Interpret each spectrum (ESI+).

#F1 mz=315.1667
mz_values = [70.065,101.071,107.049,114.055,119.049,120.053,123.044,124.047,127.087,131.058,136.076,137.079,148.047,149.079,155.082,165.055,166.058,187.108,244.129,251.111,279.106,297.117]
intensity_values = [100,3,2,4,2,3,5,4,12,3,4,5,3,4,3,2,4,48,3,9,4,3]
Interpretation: Likely formula C13H22N4O5 ([M+H]+, ion C13H23N4O5+). Confidence 0.96. Observed at 1.1 min.
Ranked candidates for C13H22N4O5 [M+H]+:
  CC(N)C(=O)NCC(=O)N1CCCC1C(=O)NC(C)C(=O)O (in silico): 0.21
  something else: 0.79
Peak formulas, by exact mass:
  m/z 187.108 C8H15N2O3+ loss of C5H8N2O2
  m/z 127.087 C6H11N2O+ loss of C7H12N2O4
  m/z 123.044 C7H7O2+ loss of C6H16N4O3
  m/z 114.055 C5H8NO2+
  m/z 70.065 C4H8N+

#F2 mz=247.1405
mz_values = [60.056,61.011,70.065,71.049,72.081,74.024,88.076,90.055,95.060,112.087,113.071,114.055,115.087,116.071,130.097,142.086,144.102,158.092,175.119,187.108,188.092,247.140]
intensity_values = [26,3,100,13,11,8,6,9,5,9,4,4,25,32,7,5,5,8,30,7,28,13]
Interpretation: Likely formula C9H18N4O4 ([M+H]+, ion C9H19N4O4+). Confidence 0.88. Observed at 1.1 min.
Ranked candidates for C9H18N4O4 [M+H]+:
  CC(O)C(=O)NC(CCCNC(=N)N)C(=O)O (in silico): 0.19
  Octopine, CC(NC(CCCNC(=N)N)C(=O)O)C(=O)O: 0.04
  something else: 0.77
Peak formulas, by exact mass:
  m/z 247.140 precursor
  m/z 188.092 C8H14NO4+ loss of CH5N3
  m/z 187.108 C8H15N2O3+ loss of CH4N2O
  m/z 175.119 C6H15N4O2+ loss of C3H4O2
  m/z 158.092 C6H12N3O2+ loss of C3H7NO2
  m/z 144.102 C7H14NO2+ loss of C2H5N3O2
  m/z 142.086 C7H12NO2+ loss of C2H7N3O2
  m/z 130.097 C5H12N3O+ loss of C4H7NO3
  m/z 116.071 C5H10NO2+ loss of C4H9N3O2
  m/z 115.087 C5H11N2O+ loss of C4H8N2O3
  m/z 114.055 C5H8NO2+ loss of C4H11N3O2
  m/z 112.087 C5H10N3+ loss of C4H9NO4
  m/z 95.060 C5H7N2+ loss of C4H12N2O4
  m/z 90.055 C3H8NO2+ loss of C6H11N3O2
  m/z 88.076 C4H10NO+ loss of C5H9N3O3
  m/z 74.024 C2H4NO2+ loss of C7H15N3O2
  m/z 72.081 C4H10N+ loss of C5H9N3O4
  m/z 71.049 C4H7O+ loss of C5H12N4O3
  m/z 70.065 C4H8N+ loss of C5H11N3O4

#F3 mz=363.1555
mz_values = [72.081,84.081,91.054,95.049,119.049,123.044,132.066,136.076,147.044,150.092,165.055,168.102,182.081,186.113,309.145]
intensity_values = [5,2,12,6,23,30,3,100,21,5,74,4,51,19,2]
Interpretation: Composition C18H23N2O6+; not identified further. Confidence 1.00. Observed at 1.0 min.
Peak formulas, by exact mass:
  m/z 186.113 C9H16NO3+ loss of C9H7NO3
  m/z 182.081 C9H12NO3+ loss of C9H11NO3
  m/z 165.055 C9H9O3+ loss of C9H14N2O3
  m/z 150.092 C9H12NO+
  m/z 147.044 C9H7O2+
  m/z 136.076 C8H10NO+
  m/z 123.044 C7H7O2+
  m/z 119.049 C8H7O+
  m/z 95.049 C6H7O+
  m/z 91.054 C7H7+
  m/z 72.081 C4H10N+

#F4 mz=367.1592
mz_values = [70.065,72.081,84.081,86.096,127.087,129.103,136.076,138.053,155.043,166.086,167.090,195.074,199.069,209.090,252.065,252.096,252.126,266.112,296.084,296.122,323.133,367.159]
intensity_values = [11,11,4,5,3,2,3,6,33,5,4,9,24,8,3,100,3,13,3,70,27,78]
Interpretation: Likely formula C14H24N4O6 ([M+Na]+, ion C14H24N4NaO6+). Class: Polypeptides. Confidence 0.95. Observed at 1.2 min.
Ranked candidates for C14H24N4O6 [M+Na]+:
  CC(NC(=O)C1CCCN1C(=O)C(NC(=O)CN)C(C)O)C(=O)O (in silico): 0.08
  CC(NC(=O)C1CCCN1C(=O)CNC(=O)C(N)C(C)O)C(=O)O (in silico): 0.05
  something else: 0.87
Peak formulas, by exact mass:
  m/z 367.159 precursor
  m/z 323.133 C12H20N4NaO5+ loss of C2H4O
  m/z 296.122 C11H19N3NaO5+ loss of C3H5NO
  m/z 266.112 C10H17N3NaO4+ loss of C4H7NO2
  m/z 252.096 C9H15N3NaO4+ loss of C5H9NO2
  m/z 209.090 C8H14N2NaO3+ loss of C6H10N2O3
  m/z 199.069 C6H12N2NaO4+ loss of C8H12N2O2
  m/z 195.074 C7H12N2NaO3+ loss of C7H12N2O3
  m/z 167.090 C5H12N4NaO+
  m/z 166.086 C9H12NO2+
  m/z 155.043 C4H8N2NaO3+
  m/z 138.053 C5H9NNaO2+
  m/z 86.096 C5H12N+
  m/z 72.081 C4H10N+
  m/z 70.065 C4H8N+

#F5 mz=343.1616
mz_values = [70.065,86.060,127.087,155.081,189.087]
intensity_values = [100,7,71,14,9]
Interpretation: Likely formula C14H22N4O6 ([M+H]+, ion C14H23N4O6+). Class: Carboxylic acids and derivatives. Confidence 1.00. Observed at 1.1 min.
Ranked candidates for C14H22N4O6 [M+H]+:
  NCC(=O)N1CCCC1C(=O)N1CC(O)CC1C(=O)NCC(=O)O (in silico): 0.20
  something else: 0.80
Peak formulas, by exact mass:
  m/z 189.087 C7H13N2O4+ loss of C7H10N2O2
  m/z 155.081 C7H11N2O2+ loss of C7H12N2O4
  m/z 127.087 C6H11N2O+
  m/z 86.060 C4H8NO+
  m/z 70.065 C4H8N+

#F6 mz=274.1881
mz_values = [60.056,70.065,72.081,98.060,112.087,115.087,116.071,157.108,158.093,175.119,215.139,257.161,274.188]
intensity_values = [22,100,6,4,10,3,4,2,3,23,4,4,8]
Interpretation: Composition C11H24N5O3+; not identified further. Confidence 1.00. Observed at 1.0 min.
Peak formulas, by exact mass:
  m/z 274.188 precursor
  m/z 175.119 C6H15N4O2+ loss of C5H9NO
  m/z 116.071 C5H10NO2+ loss of C6H14N4O
  m/z 112.087 C5H10N3+ loss of C6H14N2O3
  m/z 72.081 C4H10N+
  m/z 70.065 C4H8N+

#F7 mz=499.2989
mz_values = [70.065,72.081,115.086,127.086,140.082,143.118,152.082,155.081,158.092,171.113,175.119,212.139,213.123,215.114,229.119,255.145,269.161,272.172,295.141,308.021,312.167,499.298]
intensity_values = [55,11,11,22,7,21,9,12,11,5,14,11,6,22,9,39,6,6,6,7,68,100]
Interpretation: Likely formula C21H38N8O6 ([M+H]+, ion C21H39N8O6+). Confidence 1.00. Observed at 1.2 min.
Peak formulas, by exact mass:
  m/z 499.298 precursor
  m/z 312.167 C13H22N5O4+ loss of C8H17N3O2
  m/z 295.141 C13H19N4O4+
  m/z 272.172 C11H22N5O3+
  m/z 269.161 C12H21N4O3+
  m/z 255.145 C11H19N4O3+
  m/z 215.114 C8H15N4O3+
  m/z 213.123 C10H17N2O3+
  m/z 212.139 C10H18N3O2+
  m/z 175.119 C6H15N4O2+
  m/z 171.113 C8H15N2O2+
  m/z 158.092 C6H12N3O2+
  m/z 155.081 C7H11N2O2+
  m/z 152.082 C7H10N3O+
  m/z 143.118 C7H15N2O+
  m/z 140.082 C6H10N3O+
  m/z 127.086 C6H11N2O+
  m/z 115.086 C5H11N2O+
  m/z 72.081 C4H10N+
  m/z 70.065 C4H8N+

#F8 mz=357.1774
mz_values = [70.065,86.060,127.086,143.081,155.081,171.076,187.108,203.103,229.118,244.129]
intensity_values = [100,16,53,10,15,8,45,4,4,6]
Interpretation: Likely formula C15H24N4O6 ([M+H]+, ion C15H25N4O6+). Confidence 0.97. Observed at 1.1 min.
Ranked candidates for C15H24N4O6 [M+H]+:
  CC(NC(=O)C1CCCN1C(=O)CNC(=O)C1CC(O)CN1)C(=O)O (in silico): 0.18
  something else: 0.82
Peak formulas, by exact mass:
  m/z 244.129 C10H18N3O4+ loss of C5H7NO2
  m/z 229.118 C10H17N2O4+ loss of C5H8N2O2
  m/z 203.103 C8H15N2O4+ loss of C7H10N2O2
  m/z 187.108 C8H15N2O3+ loss of C7H10N2O3
  m/z 171.076 C7H11N2O3+ loss of C8H14N2O3
  m/z 155.081 C7H11N2O2+
  m/z 143.081 C6H11N2O2+
  m/z 127.086 C6H11N2O+
  m/z 86.060 C4H8NO+
  m/z 70.065 C4H8N+

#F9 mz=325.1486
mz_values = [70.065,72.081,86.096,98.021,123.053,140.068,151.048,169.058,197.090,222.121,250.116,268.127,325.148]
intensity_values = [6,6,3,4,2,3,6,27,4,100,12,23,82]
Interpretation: Likely formula C12H22N4O5 ([M+Na]+, ion C12H22N4NaO5+). Confidence 1.00. Observed at 1.2 min.
Peak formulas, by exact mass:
  m/z 325.148 precursor
  m/z 268.127 C10H19N3NaO4+ loss of C2H3NO
  m/z 250.116 C10H17N3NaO3+ loss of C2H5NO2
  m/z 222.121 C9H17N3NaO2+ loss of C3H5NO3
  m/z 169.058 C5H10N2NaO3+ loss of C7H12N2O2
  m/z 151.048 C5H8N2NaO2+ loss of C7H14N2O3
  m/z 72.081 C4H10N+
  m/z 70.065 C4H8N+

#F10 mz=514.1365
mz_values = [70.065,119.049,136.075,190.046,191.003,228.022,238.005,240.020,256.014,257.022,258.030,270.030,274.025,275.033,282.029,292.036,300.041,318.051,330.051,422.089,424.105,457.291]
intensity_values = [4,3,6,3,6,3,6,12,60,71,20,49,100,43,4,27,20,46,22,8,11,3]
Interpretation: No annotation. Observed at 1.0 min.

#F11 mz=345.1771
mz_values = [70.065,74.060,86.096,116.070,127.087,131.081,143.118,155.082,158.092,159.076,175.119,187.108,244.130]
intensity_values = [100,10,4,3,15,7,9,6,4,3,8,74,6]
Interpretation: Likely formula C14H24N4O6 ([M+H]+, ion C14H25N4O6+). Class: Polypeptides. Confidence 0.98. Observed at 1.2 min.
Ranked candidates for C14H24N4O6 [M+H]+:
  CC(NC(=O)C1CCCN1C(=O)CNC(=O)C(N)C(C)O)C(=O)O (in silico): 0.18
  something else: 0.82
Peak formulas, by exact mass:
  m/z 244.130 C10H18N3O4+ loss of C4H7NO2
  m/z 187.108 C8H15N2O3+ loss of C6H10N2O3
  m/z 175.119 C6H15N4O2+ loss of C8H10O4
  m/z 155.082 C7H11N2O2+ loss of C7H14N2O4
  m/z 143.118 C7H15N2O+
  m/z 131.081 C5H11N2O2+
  m/z 127.087 C6H11N2O+
  m/z 86.096 C5H12N+
  m/z 74.060 C3H8NO+
  m/z 70.065 C4H8N+

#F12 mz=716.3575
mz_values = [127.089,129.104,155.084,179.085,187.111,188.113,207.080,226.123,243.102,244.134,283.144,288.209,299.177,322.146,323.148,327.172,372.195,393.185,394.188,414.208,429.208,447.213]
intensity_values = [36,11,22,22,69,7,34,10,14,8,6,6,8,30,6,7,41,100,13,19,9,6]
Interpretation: Unknown. Observed at 1.2 min.

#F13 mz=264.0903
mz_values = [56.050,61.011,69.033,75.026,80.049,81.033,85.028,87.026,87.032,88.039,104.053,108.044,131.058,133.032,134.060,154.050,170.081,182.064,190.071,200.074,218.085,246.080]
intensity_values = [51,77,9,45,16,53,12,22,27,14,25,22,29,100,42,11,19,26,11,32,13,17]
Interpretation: Likely formula C10H17NO5S ([M+H]+, ion C10H18NO5S+). Class: Carboxylic acids and derivatives. Confidence 0.96. Observed at 1.1 min.
Peak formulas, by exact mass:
  m/z 246.080 C10H16NO4S+ loss of H2O
  m/z 218.085 C9H16NO3S+ loss of CH2O2
  m/z 200.074 C9H14NO2S+ loss of CH2O2 + H2O
  m/z 190.071 C7H12NO5+ loss of C3H6S
  m/z 182.064 C9H12NOS+ loss of CH6O4
  m/z 170.081 C8H12NO3+ loss of C2H6O2S
  m/z 154.050 C7H8NO3+ loss of C3H10O2S
  m/z 134.060 C8H8NO+ loss of C2H10O4S
  m/z 133.032 C5H9O2S+ loss of C5H9NO3
  m/z 108.044 C6H6NO+ loss of C4H12O4S
  m/z 104.053 C4H10NS+ loss of C6H8O5
  m/z 88.039 C3H6NO2+ loss of C7H12O3S
  m/z 87.026 C4H7S+ loss of C6H11NO5
  m/z 85.028 C4H5O2+ loss of C6H13NO3S
  m/z 81.033 C5H5O+ loss of C5H13NO4S
  m/z 80.049 C5H6N+ loss of C5H12O5S
  m/z 75.026 C3H7S+ loss of C7H11NO5
  m/z 69.033 C4H5O+ loss of C6H13NO4S
  m/z 61.011 C2H5S+
  m/z 56.050 C3H6N+

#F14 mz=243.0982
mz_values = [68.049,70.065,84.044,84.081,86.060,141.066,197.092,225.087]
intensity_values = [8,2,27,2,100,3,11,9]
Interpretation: Likely formula C10H14N2O5 ([M+H]+, ion C10H15N2O5+). Class: Carboxylic acids and derivatives. Confidence 0.96. Observed at 1.2 min.
Ranked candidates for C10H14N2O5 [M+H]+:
  O=C(O)CCC1NC(=O)C2CC(O)CN2C1=O (in silico): 0.20
  something else: 0.80
Peak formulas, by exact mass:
  m/z 225.087 C10H13N2O4+ loss of H2O
  m/z 197.092 C9H13N2O3+ loss of CH2O2
  m/z 86.060 C4H8NO+ loss of C6H7NO4
  m/z 84.044 C4H6NO+ loss of C6H9NO4
  m/z 68.049 C4H6N+ loss of C6H9NO5

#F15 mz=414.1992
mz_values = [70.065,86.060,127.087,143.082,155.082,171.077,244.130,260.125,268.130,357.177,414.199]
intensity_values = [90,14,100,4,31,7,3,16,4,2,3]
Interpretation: Likely formula C17H27N5O7 ([M+H]+, ion C17H28N5O7+). Confidence 0.97. Observed at 1.1 min.
Ranked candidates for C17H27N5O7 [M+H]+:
  CC(NC(=O)CNC(=O)C1CC(O)CN1C(=O)C1CCCN1C(=O)CN)C(=O)O (in silico): 0.14
  something else: 0.86
Peak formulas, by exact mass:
  m/z 414.199 precursor
  m/z 260.125 C10H18N3O5+ loss of C7H10N2O2
  m/z 171.077 C7H11N2O3+
  m/z 155.082 C7H11N2O2+
  m/z 127.087 C6H11N2O+
  m/z 86.060 C4H8NO+
  m/z 70.065 C4H8N+

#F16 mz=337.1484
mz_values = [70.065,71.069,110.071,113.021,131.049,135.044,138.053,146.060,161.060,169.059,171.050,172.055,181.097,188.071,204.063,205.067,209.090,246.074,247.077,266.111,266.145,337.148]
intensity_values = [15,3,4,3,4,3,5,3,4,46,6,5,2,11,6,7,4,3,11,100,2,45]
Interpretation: Likely formula C13H22N4O5 ([M+Na]+, ion C13H22N4NaO5+). Confidence 0.93. Observed at 1.1 min.
Ranked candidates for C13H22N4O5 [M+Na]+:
  CC(NC(=O)C1CCCN1C(=O)C(C)NC(=O)CN)C(=O)O: 0.20
  CC(N)C(=O)NCC(=O)N1CCCC1C(=O)NC(C)C(=O)O (in silico): 0.03
  something else: 0.77
Peak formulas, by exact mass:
  m/z 337.148 precursor
  m/z 266.111 C10H17N3NaO4+ loss of C3H5NO
  m/z 204.063 C9H11NNaO3+ loss of C4H11N3O2
  m/z 188.071 C11H10NO2+ loss of C2H12N3NaO3
  m/z 169.059 C5H10N2NaO3+ loss of C8H12N2O2
  m/z 161.060 C10H9O2+ loss of C3H13N4NaO3
  m/z 138.053 C5H9NNaO2+ loss of C8H13N3O3
  m/z 70.065 C4H8N+

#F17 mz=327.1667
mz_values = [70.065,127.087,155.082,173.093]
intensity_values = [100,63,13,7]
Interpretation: Likely formula C14H22N4O5 ([M+H]+, ion C14H23N4O5+). Confidence 0.99. Observed at 1.1 min.
Ranked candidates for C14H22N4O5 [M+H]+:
  NCC(=O)N1CCCC1C(=O)N1CCCC1C(=O)NCC(=O)O (in silico): 0.15
  something else: 0.85
Peak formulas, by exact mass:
  m/z 173.093 C7H13N2O3+ loss of C7H10N2O2
  m/z 155.082 C7H11N2O2+ loss of C7H12N2O3
  m/z 127.087 C6H11N2O+
  m/z 70.065 C4H8N+

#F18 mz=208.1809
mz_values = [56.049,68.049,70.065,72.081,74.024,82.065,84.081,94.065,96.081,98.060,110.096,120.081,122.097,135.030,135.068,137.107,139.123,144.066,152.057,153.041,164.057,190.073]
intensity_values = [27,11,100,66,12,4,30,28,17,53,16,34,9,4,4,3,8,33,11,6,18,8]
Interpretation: Composition C12H22N3+; not identified further. Confidence 0.99. Observed at 1.1 min.
Peak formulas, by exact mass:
  m/z 139.123 C8H15N2+ loss of C4H7N
  m/z 122.097 C8H12N+ loss of C4H10N2
  m/z 120.081 C8H10N+ loss of C4H12N2
  m/z 110.096 C7H12N+ loss of C5H10N2
  m/z 96.081 C6H10N+ loss of C6H12N2
  m/z 94.065 C6H8N+ loss of C6H14N2
  m/z 84.081 C5H10N+ loss of C7H12N2
  m/z 82.065 C5H8N+ loss of C7H14N2
  m/z 72.081 C4H10N+ loss of C8H12N2
  m/z 70.065 C4H8N+ loss of C8H14N2
  m/z 68.049 C4H6N+ loss of C8H16N2
  m/z 56.049 C3H6N+ loss of C9H16N2

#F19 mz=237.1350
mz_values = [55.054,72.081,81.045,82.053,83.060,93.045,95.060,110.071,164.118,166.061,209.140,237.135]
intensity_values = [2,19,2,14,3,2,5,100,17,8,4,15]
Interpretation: Composition C11H17N4O2+; not identified further. Confidence 1.00. Observed at 1.2 min.
Peak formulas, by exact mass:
  m/z 237.135 precursor
  m/z 209.140 C10H17N4O+ loss of CO
  m/z 166.061 C7H8N3O2+ loss of C4H9N
  m/z 164.118 C9H14N3+ loss of C2H3NO2
  m/z 110.071 C5H8N3+ loss of C6H9NO2
  m/z 95.060 C5H7N2+ loss of C6H10N2O2
  m/z 72.081 C4H10N+ loss of C7H7N3O2

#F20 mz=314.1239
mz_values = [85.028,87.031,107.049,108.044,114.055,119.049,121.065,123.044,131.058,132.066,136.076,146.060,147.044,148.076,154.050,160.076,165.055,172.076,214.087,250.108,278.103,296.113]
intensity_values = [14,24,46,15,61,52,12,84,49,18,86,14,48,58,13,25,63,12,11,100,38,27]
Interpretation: Likely formula C14H19NO7 ([M+H]+, ion C14H20NO7+). Confidence 0.98. Observed at 1.2 min.
Ranked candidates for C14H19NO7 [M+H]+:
  O=C(O)C(Cc1ccc(O)cc1)NCC1(O)OCC(O)C1O (in silico): 0.14
  O=C(O)C(Cc1ccc(O)cc1)NCC(=O)C(O)C(O)CO (in silico): 0.07
  something else: 0.79
Peak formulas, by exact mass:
  m/z 296.113 C14H18NO6+ loss of H2O
  m/z 278.103 C14H16NO5+ loss of 2 H2O
  m/z 250.108 C13H16NO4+ loss of CH2O2 + H2O
  m/z 214.087 C13H12NO2+ loss of CH8O5
  m/z 172.076 C11H10NO+ loss of C3H10O6
  m/z 165.055 C9H9O3+ loss of C5H11NO4
  m/z 160.076 C10H10NO+ loss of C4H10O6
  m/z 154.050 C7H8NO3+ loss of C7H12O4
  m/z 148.076 C9H10NO+ loss of C5H10O6
  m/z 147.044 C9H7O2+ loss of C5H13NO5
  m/z 146.060 C9H8NO+ loss of C5H12O6
  m/z 136.076 C8H10NO+ loss of C6H10O6
  m/z 132.066 C5H10NO3+ loss of C9H10O4
  m/z 123.044 C7H7O2+ loss of C7H13NO5
  m/z 121.065 C8H9O+ loss of C6H11NO6
  m/z 119.049 C8H7O+ loss of C6H13NO6
  m/z 114.055 C5H8NO2+
  m/z 108.044 C6H6NO+
  m/z 107.049 C7H7O+
  m/z 85.028 C4H5O2+

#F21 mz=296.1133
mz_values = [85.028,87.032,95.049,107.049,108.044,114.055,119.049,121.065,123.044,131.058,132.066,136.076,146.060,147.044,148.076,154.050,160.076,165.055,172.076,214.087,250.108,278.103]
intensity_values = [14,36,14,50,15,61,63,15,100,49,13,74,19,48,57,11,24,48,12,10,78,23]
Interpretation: Composition C14H18NO6+; not identified further. Confidence 0.99. Observed at 1.2 min.
Peak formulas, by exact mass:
  m/z 278.103 C14H16NO5+ loss of H2O
  m/z 250.108 C13H16NO4+ loss of CH2O2
  m/z 214.087 C13H12NO2+ loss of CH6O4
  m/z 172.076 C11H10NO+ loss of C3H8O5
  m/z 165.055 C9H9O3+ loss of C5H9NO3
  m/z 160.076 C10H10NO+ loss of C4H8O5
  m/z 154.050 C7H8NO3+ loss of C7H10O3
  m/z 148.076 C9H10NO+ loss of C5H8O5
  m/z 147.044 C9H7O2+ loss of C5H11NO4
  m/z 146.060 C9H8NO+ loss of C5H10O5
  m/z 136.076 C8H10NO+ loss of C6H8O5
  m/z 132.066 C5H10NO3+ loss of C9H8O3
  m/z 123.044 C7H7O2+ loss of C7H11NO4
  m/z 121.065 C8H9O+ loss of C6H9NO5
  m/z 119.049 C8H7O+ loss of C6H11NO5
  m/z 114.055 C5H8NO2+ loss of C9H10O4
  m/z 108.044 C6H6NO+ loss of C8H12O5
  m/z 107.049 C7H7O+ loss of C7H11NO5
  m/z 95.049 C6H7O+
  m/z 85.028 C4H5O2+

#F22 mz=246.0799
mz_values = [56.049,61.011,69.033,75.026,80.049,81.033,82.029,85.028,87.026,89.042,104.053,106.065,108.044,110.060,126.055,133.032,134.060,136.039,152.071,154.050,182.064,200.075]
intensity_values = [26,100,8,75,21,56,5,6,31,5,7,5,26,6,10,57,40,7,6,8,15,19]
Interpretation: Composition C10H16NO4S+; not identified further. Confidence 0.98. Observed at 1.1 min.
Peak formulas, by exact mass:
  m/z 200.075 C9H14NO2S+ loss of CH2O2
  m/z 182.064 C9H12NOS+ loss of CH2O2 + H2O
  m/z 154.050 C7H8NO3+ loss of C3H8OS
  m/z 152.071 C8H10NO2+ loss of C2H6O2S
  m/z 136.039 C7H6NO2+ loss of C3H10O2S
  m/z 134.060 C8H8NO+ loss of C2H8O3S
  m/z 133.032 C5H9O2S+ loss of C5H7NO2
  m/z 126.055 C6H8NO2+ loss of C4H8O2S
  m/z 110.060 C6H8NO+ loss of C4H8O3S
  m/z 108.044 C6H6NO+ loss of C4H10O3S
  m/z 106.065 C7H8N+ loss of C3H8O4S
  m/z 104.053 C4H10NS+ loss of C6H6O4
  m/z 89.042 C4H9S+ loss of C6H7NO4
  m/z 87.026 C4H7S+ loss of C6H9NO4
  m/z 85.028 C4H5O2+ loss of C6H11NO2S
  m/z 82.029 C4H4NO+ loss of C6H12O3S
  m/z 81.033 C5H5O+ loss of C5H11NO3S
  m/z 80.049 C5H6N+ loss of C5H10O4S
  m/z 75.026 C3H7S+ loss of C7H9NO4
  m/z 69.033 C4H5O+ loss of C6H11NO3S
  m/z 61.011 C2H5S+ loss of C8H11NO4
  m/z 56.049 C3H6N+ loss of C7H10O4S

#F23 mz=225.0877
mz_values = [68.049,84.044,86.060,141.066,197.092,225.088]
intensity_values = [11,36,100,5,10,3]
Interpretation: Composition C10H13N2O4+; not identified further. Confidence 1.00. Observed at 1.0 min.
Ranked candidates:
  O=C(O)CCC1NC(=O)C2CC(O)CN2C1=O as [M+H-H2O]+ (in silico): 0.18
  O=C1CC2C(=O)N3CC(O)CC3C(=O)N2C1 as [M+H]+: 0.05
  something else: 0.77
Peak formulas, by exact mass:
  m/z 225.088 precursor
  m/z 197.092 C9H13N2O3+ loss of CO
  m/z 141.066 C6H9N2O2+ loss of C4H4O2
  m/z 86.060 C4H8NO+ loss of C6H5NO3
  m/z 84.044 C4H6NO+ loss of C6H7NO3
  m/z 68.049 C4H6N+ loss of C6H7NO4

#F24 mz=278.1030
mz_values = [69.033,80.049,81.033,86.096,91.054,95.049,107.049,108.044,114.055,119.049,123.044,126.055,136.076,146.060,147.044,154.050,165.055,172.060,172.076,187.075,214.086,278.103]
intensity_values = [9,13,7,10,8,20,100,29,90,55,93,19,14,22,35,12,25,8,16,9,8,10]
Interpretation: Composition C14H16NO5+; not identified further. Confidence 0.97. May be an in-source fragment of F20. Observed at 1.2 min.
Peak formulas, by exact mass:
  m/z 278.103 precursor
  m/z 214.086 C13H12NO2+ loss of CH2O2 + H2O
  m/z 187.075 C12H11O2+ loss of C2H5NO3
  m/z 172.076 C11H10NO+ loss of C3H6O4
  m/z 172.060 C7H10NO4+ loss of C7H6O
  m/z 165.055 C9H9O3+ loss of C5H7NO2
  m/z 154.050 C7H8NO3+ loss of C7H8O2
  m/z 147.044 C9H7O2+ loss of C5H9NO3
  m/z 146.060 C9H8NO+ loss of C5H8O4
  m/z 136.076 C8H10NO+ loss of C6H6O4
  m/z 126.055 C6H8NO2+ loss of C8H8O3
  m/z 123.044 C7H7O2+ loss of C7H9NO3
  m/z 119.049 C8H7O+ loss of C6H9NO4
  m/z 114.055 C5H8NO2+ loss of C9H8O3
  m/z 108.044 C6H6NO+ loss of C8H10O4
  m/z 107.049 C7H7O+ loss of C7H9NO4
  m/z 95.049 C6H7O+ loss of C8H9NO4
  m/z 91.054 C7H7+ loss of C7H9NO5
  m/z 81.033 C5H5O+ loss of C9H11NO4
  m/z 80.049 C5H6N+ loss of C9H10O5
  m/z 69.033 C4H5O+

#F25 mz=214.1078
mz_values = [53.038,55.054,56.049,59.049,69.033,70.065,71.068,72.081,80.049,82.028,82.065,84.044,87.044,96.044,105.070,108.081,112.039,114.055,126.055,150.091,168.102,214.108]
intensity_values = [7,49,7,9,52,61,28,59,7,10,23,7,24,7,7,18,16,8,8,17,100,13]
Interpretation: Composition C10H16NO4+; not identified further. Confidence 1.00. Observed at 1.1 min.
Peak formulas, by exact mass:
  m/z 214.108 precursor
  m/z 168.102 C9H14NO2+ loss of CH2O2
  m/z 150.091 C9H12NO+ loss of CH2O2 + H2O
  m/z 126.055 C6H8NO2+ loss of C4H8O2
  m/z 114.055 C5H8NO2+ loss of C5H8O2
  m/z 112.039 C5H6NO2+ loss of C5H10O2
  m/z 108.081 C7H10N+ loss of C3H6O4
  m/z 105.070 C8H9+ loss of C2H7NO4
  m/z 96.044 C5H6NO+ loss of C5H10O3
  m/z 87.044 C4H7O2+ loss of C6H9NO2
  m/z 84.044 C4H6NO+ loss of C6H10O3
  m/z 82.065 C5H8N+ loss of C5H8O4
  m/z 82.028 C4H4NO+ loss of C6H12O3
  m/z 80.049 C5H6N+ loss of C5H10O4
  m/z 72.081 C4H10N+ loss of C6H6O4
  m/z 70.065 C4H8N+ loss of C6H8O4
  m/z 69.033 C4H5O+ loss of C6H11NO3
  m/z 59.049 C3H7O+ loss of C7H9NO3
  m/z 56.049 C3H6N+ loss of C7H10O4
  m/z 55.054 C4H7+ loss of C6H9NO4
  m/z 53.038 C4H5+ loss of C6H11NO4

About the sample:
Species: Burkholderia
MS platform: Orbitrap ID-X
Study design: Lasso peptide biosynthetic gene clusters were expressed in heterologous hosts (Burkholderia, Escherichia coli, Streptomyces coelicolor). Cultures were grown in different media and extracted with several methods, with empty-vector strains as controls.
Medium: 2S4G
Extract: butanol
Method: Orbitrap ID-X LC-MS/MS
Data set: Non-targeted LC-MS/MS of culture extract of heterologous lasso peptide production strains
